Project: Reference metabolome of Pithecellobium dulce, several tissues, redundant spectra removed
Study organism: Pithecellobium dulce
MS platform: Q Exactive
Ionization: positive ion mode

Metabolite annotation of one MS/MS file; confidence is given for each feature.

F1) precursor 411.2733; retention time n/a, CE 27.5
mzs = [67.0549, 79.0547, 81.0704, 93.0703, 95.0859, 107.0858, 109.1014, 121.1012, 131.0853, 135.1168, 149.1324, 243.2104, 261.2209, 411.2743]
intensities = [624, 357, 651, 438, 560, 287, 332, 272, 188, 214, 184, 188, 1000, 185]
ann = ["C5H7+", "C6H7+", "C6H9+", "C7H9+", "C7H11+", "C8H11+", "C8H13+", "C9H13+", "C10H11+", "C10H15+", "C11H17+", "C18H27+", "C18H29O+", "precursor"]
The ion is C23H39O6+. Estimated probability 0.99.

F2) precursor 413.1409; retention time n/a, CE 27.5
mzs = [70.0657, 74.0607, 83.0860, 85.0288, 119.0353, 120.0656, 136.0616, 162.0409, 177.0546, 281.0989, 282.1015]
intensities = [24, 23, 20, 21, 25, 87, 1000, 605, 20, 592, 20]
ann = ["", "C3H8NO+", "", "C4H5O2+", "C5H3N4+", "C4H10NO3+ (*NC(C(=O)O)C(C)O)", "C5H6N5+ protonated adenine", "C6H4N5O+", "", "", ""]
C15H20N6O8, seen as [M+H]+. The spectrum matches N6-Threonylcarbamoyladenosine, CC(O)C(NC(=O)Nc1ncnc2c1ncn2C1OC(CO)C(O)C1O)C(=O)O (MSI level 2). No standard was run, so an isomer is possible. (Nucleosides, nucleotides, and analogues > Purine nucleosides)

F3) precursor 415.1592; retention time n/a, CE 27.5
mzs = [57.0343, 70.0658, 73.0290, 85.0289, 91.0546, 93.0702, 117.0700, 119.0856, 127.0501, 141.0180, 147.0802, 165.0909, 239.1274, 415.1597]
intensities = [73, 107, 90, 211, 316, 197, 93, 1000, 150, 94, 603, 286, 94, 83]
ann = ["C3H5O+", "", "C3H5O2+", "C4H5O2+", "C7H7+", "C7H9+", "C9H9+", "C9H11+", "", "C6H5O4+", "C10H11O+", "C10H13O2+", "C13H19O4+", "precursor"]
Best formula C19H26O10 as [M+H]+; not identified further.

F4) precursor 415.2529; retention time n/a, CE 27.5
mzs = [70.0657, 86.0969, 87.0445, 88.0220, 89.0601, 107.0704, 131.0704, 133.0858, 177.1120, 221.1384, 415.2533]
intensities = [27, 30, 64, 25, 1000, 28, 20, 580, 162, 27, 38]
ann = ["", "", "C4H7O2+", "", "C4H9O2+", "C4H11O3+", "C6H11O3+", "C6H13O3+", "C8H17O4+", "C10H21O5+", "precursor"]
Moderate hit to Nonaethylene glycol, O(CCO)CCOCCOCCOCCOCCOCCOCCOCCO; C18H38O10 as [M+H]+. The formula is firmer than the structure. Class: Organic oxygen compounds / Organooxygen compounds.

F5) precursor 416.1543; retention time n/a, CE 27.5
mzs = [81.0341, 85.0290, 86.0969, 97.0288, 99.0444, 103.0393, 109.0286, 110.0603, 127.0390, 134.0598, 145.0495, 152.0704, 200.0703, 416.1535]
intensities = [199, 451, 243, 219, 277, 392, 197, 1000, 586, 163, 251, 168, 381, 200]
ann = ["C5H5O+", "C4H5O2+", "C5H12N+", "C5H5O2+", "C5H7O2+", "C4H7O3+", "C6H5O2+", "C6H8NO+", "C6H7O3+", "C8H8NO+", "C6H9O4+", "C8H10NO2+", "C12H10NO2+", "precursor"]
The ion is C18H26NO10+. Class: Saccharolipids. Estimated probability 1.00.

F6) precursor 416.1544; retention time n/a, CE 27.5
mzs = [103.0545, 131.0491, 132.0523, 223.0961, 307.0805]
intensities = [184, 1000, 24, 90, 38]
ann = ["C8H7+", "C9H7O+", "", "C12H15O4+", ""]
Best ion formula, uncertain: C18H26NO10+. Estimated probability 0.70.

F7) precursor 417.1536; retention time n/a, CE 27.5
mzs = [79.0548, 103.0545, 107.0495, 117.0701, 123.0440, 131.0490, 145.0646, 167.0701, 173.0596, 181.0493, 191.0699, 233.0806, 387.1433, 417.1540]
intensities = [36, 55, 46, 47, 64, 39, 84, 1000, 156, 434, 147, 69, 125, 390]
ann = ["", "C8H7+", "C7H7O+", "C9H9+", "C7H7O2+", "", "C10H9O+", "C9H11O3+", "C11H9O2+", "C9H9O4+", "C11H11O3+", "C13H13O4+", "C21H23O7+ loss of CH2O", "precursor"]
The ion is C22H25O8+. Estimated probability 0.99.
Structure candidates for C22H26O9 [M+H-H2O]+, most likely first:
- Ciwujiatone, COc1cc(C(=O)C2COC(c3cc(OC)c(O)c(OC)c3)C2CO)cc(OC)c1O (34%)
- other (66%)

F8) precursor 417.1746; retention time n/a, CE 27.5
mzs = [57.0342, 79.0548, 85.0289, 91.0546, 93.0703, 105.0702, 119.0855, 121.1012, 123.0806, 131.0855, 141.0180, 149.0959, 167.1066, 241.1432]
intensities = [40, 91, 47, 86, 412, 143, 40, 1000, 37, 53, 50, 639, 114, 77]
ann = ["C3H5O+", "C6H7+", "C4H5O2+", "C7H7+", "C7H9+", "C8H9+", "C9H11+", "C9H13+", "", "C10H11+", "C6H5O4+", "C10H13O+", "C10H15O2+", "C13H21O4+"]
The ion is C19H29O10+. Estimated probability 1.00.

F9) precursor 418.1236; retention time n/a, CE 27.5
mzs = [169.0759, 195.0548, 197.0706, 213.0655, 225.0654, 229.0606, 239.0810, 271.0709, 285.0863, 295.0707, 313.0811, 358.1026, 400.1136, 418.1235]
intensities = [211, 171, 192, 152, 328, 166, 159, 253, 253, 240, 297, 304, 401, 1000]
ann = ["C11H9N2+", "C12H7N2O+", "C12H9N2O+", "C12H9N2O2+", "C13H9N2O2+", "C12H9N2O3+", "C14H11N2O2+", "C14H11N2O4+", "C15H13N2O4+", "C16H11N2O4+", "C16H13N2O5+", "C17H16N3O6+ loss of C2H4O2", "C19H18N3O7+ loss of H2O", "precursor"]
C19H20N3O8+; most likely C19H19N3O8 as [M+H]+. No structure assigned. Class: Harmala alkaloids. Estimated probability 0.97.

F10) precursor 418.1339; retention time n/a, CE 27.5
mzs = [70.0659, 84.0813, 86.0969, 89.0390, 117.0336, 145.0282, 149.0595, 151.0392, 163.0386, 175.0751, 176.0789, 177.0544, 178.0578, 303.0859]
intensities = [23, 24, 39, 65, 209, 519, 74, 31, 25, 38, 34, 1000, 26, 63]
ann = ["", "", "", "C7H5+", "C8H5O+", "C9H5O2+", "C9H9O2+", "", "", "", "", "C10H9O3+", "", "C16H15O6+"]
The ion is C17H24NO11+. Estimated probability 0.98.

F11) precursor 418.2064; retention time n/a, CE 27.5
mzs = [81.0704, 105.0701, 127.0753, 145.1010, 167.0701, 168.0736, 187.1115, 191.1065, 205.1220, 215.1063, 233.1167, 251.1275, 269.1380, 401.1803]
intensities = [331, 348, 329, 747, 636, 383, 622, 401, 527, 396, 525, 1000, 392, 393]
ann = ["C6H9+", "C8H9+", "C7H11O2+", "C11H13+", "C9H11O3+", "", "C13H15O+", "C12H15O2+", "C13H17O2+", "C14H15O2+", "", "C14H19O4+", "C14H21O5+", "C19H29O9+ loss of NH3"]
C19H32NO9+; most likely C19H28O9 as [M+NH4]+. No structure assigned. Estimated probability 0.84.

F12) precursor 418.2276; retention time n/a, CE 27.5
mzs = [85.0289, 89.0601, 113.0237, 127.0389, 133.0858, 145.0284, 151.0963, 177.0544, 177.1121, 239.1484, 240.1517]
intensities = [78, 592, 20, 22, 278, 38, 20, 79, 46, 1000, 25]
ann = ["C4H5O2+", "C4H9O2+", "", "", "C6H13O3+", "", "", "C10H9O3+", "C8H17O4+", "C10H23O6+", ""]
C16H36NO11+; most likely C16H32O11 as [M+NH4]+. No structure assigned. Class: Organooxygen compounds. Estimated probability 0.99.
Structure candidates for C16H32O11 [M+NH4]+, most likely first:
- OCCOCCOCCOCCOCCOC1OC(CO)C(O)C(O)C1O (in silico) (20%)
- other (80%)

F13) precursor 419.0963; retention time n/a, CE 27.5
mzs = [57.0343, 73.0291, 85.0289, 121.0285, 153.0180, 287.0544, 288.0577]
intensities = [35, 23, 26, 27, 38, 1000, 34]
ann = ["", "C3H5O2+", "", "C7H5O2+", "C7H5O4+", "C15H11O6+", ""]
Kaempferol-3-O-arabinoside, C20H18O10, [M+H]+, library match (level 2). SMILES O=c1c(OC2OCC(O)C(O)C2O)c(-c2ccc(O)cc2)oc2cc(O)cc(O)c12 The spectrum does not separate it from Juglanin (O=c1c(OC2OC(CO)C(O)C2O)c(-c2ccc(O)cc2)oc2cc(O)cc(O)c12). Compound class: Phenylpropanoids and polyketides > Flavonoids.

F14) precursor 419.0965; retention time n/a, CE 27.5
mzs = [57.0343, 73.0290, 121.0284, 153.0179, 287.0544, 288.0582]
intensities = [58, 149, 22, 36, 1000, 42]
ann = ["", "C3H5O2+", "C7H5O2+", "C7H5O4+", "C15H11O6+", ""]
[M+H]+ of Kaempferol-3-O-arabinoside (C20H18O10); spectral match. O=c1c(OC2OCC(O)C(O)C2O)c(-c2ccc(O)cc2)oc2cc(O)cc(O)c12 Regioisomers cannot be ruled out by MS2. Compound class: Flavonoids.

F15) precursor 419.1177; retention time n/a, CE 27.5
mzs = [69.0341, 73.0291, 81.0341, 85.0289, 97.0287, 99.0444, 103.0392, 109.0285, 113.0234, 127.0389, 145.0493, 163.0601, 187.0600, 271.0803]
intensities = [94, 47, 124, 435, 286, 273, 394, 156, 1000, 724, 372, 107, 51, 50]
ann = ["C4H5O+", "C3H5O2+", "C5H5O+", "C4H5O2+", "C5H5O2+", "C5H7O2+", "C4H7O3+", "C6H5O2+", "C5H5O3+", "C6H7O3+", "C6H9O4+", "C6H11O5+", "C8H11O5+", ""]
C17H23O12+; most likely C17H22O12 as [M+H]+. No structure assigned. Class: Saccharolipids. Estimated probability 0.98.
Structure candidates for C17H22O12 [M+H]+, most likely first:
- CC(O)(CC(=O)O)CC(=O)OCC1OC(Oc2coccc2=O)C(O)C(O)C1O (in silico) (18%)
- other (82%)

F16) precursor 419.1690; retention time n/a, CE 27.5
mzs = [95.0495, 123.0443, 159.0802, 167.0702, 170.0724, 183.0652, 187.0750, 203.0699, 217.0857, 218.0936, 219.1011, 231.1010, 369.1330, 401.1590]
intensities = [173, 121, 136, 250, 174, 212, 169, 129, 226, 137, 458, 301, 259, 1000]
ann = ["C6H7O+", "C7H7O2+", "C11H11O+", "C9H11O3+", "C12H10O+•", "C9H11O4+", "C12H11O2+", "C12H11O3+", "C13H13O3+", "C13H14O3+•", "C13H15O3+", "C14H15O3+", "C21H21O6+ loss of CH6O2", "C22H25O7+ loss of H2O"]
C22H27O8+; most likely C22H26O8 as [M+H]+. No structure assigned. Estimated probability 0.82.
Structure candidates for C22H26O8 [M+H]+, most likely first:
- syringaresinol, COc1cc(C2OCC3C(c4cc(OC)c(O)c(OC)c4)OCC23)cc(OC)c1O (17%)
- COc1cc2c(c(OC)c1O)C1c3c(cc(OC)c(O)c3OC)OCC(C2)C1CO (9%)
- COc1cc2c(c(OC)c1O)OCC1Cc3cc(OC)c(O)c(OC)c3C2C1CO (7%)
- other (67%)

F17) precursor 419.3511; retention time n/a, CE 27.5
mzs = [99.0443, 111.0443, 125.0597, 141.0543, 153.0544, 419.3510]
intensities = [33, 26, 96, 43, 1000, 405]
ann = ["", "", "C7H9O2+", "C7H9O3+", "C8H9O3+", "precursor"]
C27H47O3+; most likely C27H46O3 as [M+H]+. No structure assigned. Estimated probability 0.91.
Structure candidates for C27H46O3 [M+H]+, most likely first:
- CCCCCCCCCCCCCCCCCCCCC1=CC(=O)C=C(OC)C1=O (in silico) (8%)
- COc1c(O)cc(O)cc1CCC(C)CCCC(C)CCCC(C)CCC=C(C)C (4%)
- other (88%)

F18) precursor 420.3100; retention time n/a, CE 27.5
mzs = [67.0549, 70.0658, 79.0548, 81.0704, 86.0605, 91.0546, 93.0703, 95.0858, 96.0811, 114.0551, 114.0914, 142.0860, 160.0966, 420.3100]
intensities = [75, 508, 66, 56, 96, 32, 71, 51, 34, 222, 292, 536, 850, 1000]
ann = ["C5H7+", "C4H8N+", "C6H7+", "C6H9+", "C4H8NO+", "", "C7H9+", "C7H11+", "C6H10N+", "C5H8NO2+", "C6H12NO+", "C7H12NO2+", "C7H14NO3+", "precursor"]
C25H42NO4+; most likely C25H41NO4 as [M+H]+. No structure assigned. Class: Carboxylic acids and derivatives. Estimated probability 0.95.

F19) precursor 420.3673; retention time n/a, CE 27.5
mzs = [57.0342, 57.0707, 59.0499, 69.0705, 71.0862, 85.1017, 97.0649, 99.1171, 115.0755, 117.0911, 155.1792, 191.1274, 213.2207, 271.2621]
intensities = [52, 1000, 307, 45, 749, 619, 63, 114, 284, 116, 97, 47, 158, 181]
ann = ["C3H5O+", "C4H9+", "C3H7O+", "C5H9+", "C5H11+", "C6H13+", "C6H9O+", "C7H15+", "C6H11O2+", "C6H13O2+", "C11H23+", "C9H19O4+", "C14H29O+", ""]
C23H50NO5+; most likely C23H46O5 as [M+NH4]+. No structure assigned. Estimated probability 0.98.

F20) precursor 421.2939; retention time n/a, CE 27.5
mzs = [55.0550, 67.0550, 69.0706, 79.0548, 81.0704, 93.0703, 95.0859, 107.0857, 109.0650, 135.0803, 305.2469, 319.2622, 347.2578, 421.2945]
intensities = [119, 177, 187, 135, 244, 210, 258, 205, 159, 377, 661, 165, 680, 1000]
ann = ["C4H7+", "C5H7+", "C5H9+", "C6H7+", "C6H9+", "C7H9+", "C7H11+", "C8H11+", "C7H9O+", "C9H11O+", "C20H33O2+", "C21H35O2+", "C22H35O3+ loss of C3H6O2", "precursor"]
The ion is C25H41O5+. Estimated probability 0.98.
